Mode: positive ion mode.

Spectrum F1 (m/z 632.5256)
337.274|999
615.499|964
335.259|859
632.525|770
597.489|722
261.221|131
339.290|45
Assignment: Level 3: DG 18:2_18:3 | C39H66O5 | [M+NH4]+. Chain lengths come from the fragments; sn-positions and double-bond positions are open. Observed at 409 s.

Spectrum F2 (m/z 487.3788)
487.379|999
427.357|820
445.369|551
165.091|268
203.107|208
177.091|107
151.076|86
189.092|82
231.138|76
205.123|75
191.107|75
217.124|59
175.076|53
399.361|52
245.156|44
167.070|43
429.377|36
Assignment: Ion formula C31H51O4+; adduct and structure open. Class: Prenol lipids. (p = 1.00). Observed at 400 s.

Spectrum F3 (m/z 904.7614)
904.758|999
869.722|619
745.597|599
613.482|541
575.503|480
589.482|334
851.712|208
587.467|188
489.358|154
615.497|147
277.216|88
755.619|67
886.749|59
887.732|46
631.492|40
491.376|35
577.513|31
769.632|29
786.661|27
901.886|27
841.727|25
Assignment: Likely formula C55H98O8 ([M+NH4]+, ion C55H102NO8+). Class: Glycerolipids. (p = 0.97). Observed at 504 s.

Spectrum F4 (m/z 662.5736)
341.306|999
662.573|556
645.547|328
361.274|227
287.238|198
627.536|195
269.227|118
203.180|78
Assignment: diacylglycerol; DG 18:0_20:4; C41H72O5; [M+NH4]+. Double-bond positions are not determined. Observed at 482 s.

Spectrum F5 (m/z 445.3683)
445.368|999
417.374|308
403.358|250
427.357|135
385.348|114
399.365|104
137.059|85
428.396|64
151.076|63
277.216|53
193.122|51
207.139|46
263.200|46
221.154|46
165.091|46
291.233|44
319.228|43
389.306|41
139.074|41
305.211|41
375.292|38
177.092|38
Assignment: Ion formula C29H49O3+; adduct and structure open. (p = 0.97). Observed at 393 s.

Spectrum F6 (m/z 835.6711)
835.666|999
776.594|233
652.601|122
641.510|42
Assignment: Lipid SM 42:2;O2 (C47H93N2O6P, [M+Na]+); chains and positions are not fixed. (p = 0.94). Observed at 457 s.

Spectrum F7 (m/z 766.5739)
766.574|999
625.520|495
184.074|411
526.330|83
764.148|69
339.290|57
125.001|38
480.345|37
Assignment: ether phosphatidylcholine; PC O-36:5; C44H80NO7P; [M+H]+. Only the total of carbons and double bonds is known. Observed at 384 s.

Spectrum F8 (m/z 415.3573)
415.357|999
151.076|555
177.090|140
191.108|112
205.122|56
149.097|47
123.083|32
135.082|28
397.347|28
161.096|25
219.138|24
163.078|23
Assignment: Ion formula C28H47O2+; adduct and structure open. (p = 0.99). Observed at 420 s.

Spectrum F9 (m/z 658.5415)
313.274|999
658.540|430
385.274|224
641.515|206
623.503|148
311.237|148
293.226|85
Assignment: Fragments are those of a diacylglycerol. Mass fits DG 16:0_22:6, C41H68O5, as [M+NH4]+. Observed at 442 s.

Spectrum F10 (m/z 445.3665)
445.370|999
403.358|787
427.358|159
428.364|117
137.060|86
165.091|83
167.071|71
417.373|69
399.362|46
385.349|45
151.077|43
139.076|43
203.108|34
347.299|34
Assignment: Ion formula C29H49O3+; adduct and structure open. (p = 0.98). Observed at 383 s.

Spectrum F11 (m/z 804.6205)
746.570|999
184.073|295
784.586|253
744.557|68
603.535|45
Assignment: Not annotated. Observed at 379 s.

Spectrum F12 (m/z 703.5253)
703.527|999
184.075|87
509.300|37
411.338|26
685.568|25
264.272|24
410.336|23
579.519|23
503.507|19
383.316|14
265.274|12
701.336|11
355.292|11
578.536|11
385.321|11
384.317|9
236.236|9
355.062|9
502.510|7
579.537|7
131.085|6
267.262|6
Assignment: Unassigned. Observed at 529 s.

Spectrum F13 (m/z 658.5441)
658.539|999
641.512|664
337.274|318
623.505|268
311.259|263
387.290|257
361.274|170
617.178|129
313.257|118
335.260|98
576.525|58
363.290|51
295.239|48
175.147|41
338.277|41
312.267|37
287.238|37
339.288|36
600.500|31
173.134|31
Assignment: Fragments are those of a diacylglycerol. Mass fits DG 38:6, C41H68O5, as [M+NH4]+. Observed at 421 s.

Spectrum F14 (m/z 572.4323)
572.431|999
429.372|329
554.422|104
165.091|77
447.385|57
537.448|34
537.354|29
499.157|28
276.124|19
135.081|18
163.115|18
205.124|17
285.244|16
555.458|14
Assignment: Precursor ion composition C35H58NO5+; no structure assigned. Observed at 323 s.

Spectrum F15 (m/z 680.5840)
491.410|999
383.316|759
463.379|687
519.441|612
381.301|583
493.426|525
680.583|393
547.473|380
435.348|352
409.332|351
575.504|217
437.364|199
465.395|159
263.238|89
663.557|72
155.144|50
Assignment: [M+NH4]+ of TG 38:2, C41H74O6 (rule-based lipid annotation). Observed at 501 s.

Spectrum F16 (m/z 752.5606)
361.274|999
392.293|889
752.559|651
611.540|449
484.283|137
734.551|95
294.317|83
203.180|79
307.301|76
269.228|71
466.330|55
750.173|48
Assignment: Lipid PE O-38:5 (C43H78NO7P, [M+H]+); chains and positions are not fixed. (p = 0.98). Observed at 432 s.

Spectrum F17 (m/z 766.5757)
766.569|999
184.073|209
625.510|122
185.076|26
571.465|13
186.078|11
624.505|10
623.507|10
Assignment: [M+H]+ of PC O-36:5, C44H80NO7P (rule-based lipid annotation). Observed at 358 s.

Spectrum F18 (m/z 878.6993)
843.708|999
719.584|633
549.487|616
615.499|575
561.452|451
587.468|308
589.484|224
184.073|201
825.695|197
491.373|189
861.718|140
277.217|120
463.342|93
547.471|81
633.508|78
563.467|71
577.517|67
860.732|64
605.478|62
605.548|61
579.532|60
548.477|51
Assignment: No confident match or formula. Observed at 494 s.

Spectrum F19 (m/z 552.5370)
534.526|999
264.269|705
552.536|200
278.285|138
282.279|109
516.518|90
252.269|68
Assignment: [M+H]+ of Cer 18:1;O2/17:0, C35H69NO3 (rule-based lipid annotation). Double-bond positions are not determined. Observed at 418 s.

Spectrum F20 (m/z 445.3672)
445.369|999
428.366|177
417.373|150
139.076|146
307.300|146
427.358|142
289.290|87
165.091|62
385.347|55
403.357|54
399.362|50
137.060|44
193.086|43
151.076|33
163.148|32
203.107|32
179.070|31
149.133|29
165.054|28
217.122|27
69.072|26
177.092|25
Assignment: Ion formula C29H49O3+; adduct and structure open. (p = 0.98). Observed at 325 s.

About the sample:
Sample origin: Homo sapiens
Study design: Lipidomics of subcutaneous white adipose tissue biopsies from patients carrying different hormone-sensitive lipase (HSL) variants. The design compares wild type, heterozygous and knockout HSL carriers.
Material: white subcutaneous adipose tissue
Method: QTOF positive mode
Title: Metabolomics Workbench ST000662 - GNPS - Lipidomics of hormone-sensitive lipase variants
Tags: Metabolomics Workbench, ST000662, MS analysis
Accession: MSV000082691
